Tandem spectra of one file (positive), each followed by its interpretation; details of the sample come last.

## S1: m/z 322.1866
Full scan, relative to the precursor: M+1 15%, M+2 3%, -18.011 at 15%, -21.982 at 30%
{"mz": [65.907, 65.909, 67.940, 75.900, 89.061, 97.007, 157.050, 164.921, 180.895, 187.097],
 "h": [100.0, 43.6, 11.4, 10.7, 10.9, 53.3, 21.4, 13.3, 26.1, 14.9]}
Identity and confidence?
Unassigned. RT = 2029 s Collision energy 27.5.

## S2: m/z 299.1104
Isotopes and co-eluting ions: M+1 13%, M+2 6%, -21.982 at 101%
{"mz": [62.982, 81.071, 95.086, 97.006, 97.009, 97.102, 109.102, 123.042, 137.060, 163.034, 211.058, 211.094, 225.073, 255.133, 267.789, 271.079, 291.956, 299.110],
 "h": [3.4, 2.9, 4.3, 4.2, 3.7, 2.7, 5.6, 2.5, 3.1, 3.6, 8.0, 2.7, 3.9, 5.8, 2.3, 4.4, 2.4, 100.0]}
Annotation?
Ion formula C12H20NaO7+; adduct and structure open. RT = 1023 s Collision energy 27.5.
Structure candidates for C12H20O7 [M+Na]+, most likely first: Triethyl citrate, CCOC(=O)CC(O)(CC(=O)OCC)C(=O)OCC 0.39; other 0.61
Peak formulas, by exact mass: 299.110 precursor; 271.079 C10H16NaO7+ (C2H4 lost); 225.073 C9H14NaO5+ (C3H6O2 lost); 211.094 C9H16NaO4+ (C3H4O3 lost); 211.058 C8H12NaO5+ (C4H8O2 lost); 137.060 C8H9O2+; 123.042 C5H8NaO2+; 109.102 C8H13+; 97.102 C7H13+; 95.086 C7H11+; 81.071 C6H9+

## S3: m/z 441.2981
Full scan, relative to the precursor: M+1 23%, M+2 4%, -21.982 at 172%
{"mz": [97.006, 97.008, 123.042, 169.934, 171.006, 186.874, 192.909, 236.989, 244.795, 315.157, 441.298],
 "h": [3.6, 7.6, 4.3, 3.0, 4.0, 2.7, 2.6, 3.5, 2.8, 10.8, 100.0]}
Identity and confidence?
Ion C26H42NaO4+, likely [M+Na]+ of C26H42O4; structure open. Another ion of the same compound would help confirm this. RT = 1603 s Collision energy 27.5.
Peak formulas, by exact mass: 441.298 precursor; 315.157 C17H24NaO4+; 123.042 C5H8NaO2+

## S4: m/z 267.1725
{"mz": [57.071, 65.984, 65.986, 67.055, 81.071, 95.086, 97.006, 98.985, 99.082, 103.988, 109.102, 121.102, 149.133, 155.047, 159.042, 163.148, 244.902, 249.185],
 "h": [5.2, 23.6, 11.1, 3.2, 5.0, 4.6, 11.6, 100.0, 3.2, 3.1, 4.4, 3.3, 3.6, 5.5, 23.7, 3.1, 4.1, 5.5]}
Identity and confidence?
Ion formula C12H28O4P+; adduct and structure open. Class: Organic phosphoric acids and derivatives. RT = 2057 s Collision energy 27.5.
Peak formulas, by exact mass: 155.047 C4H12O4P+; 109.102 C8H13+; 98.985 H4O4P+; 95.086 C7H11+; 81.071 C6H9+; 57.071 C4H9+

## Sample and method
Species: Homo sapiens
MS platform: Thermo Q Exactive Orbitrap
Method: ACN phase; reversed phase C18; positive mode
Extract: ACN phase
Time: day 6
Material: Adipocyte spheroids
Strain: TERT-hWA
Treatment: adipogenic differentiation cocktail
Data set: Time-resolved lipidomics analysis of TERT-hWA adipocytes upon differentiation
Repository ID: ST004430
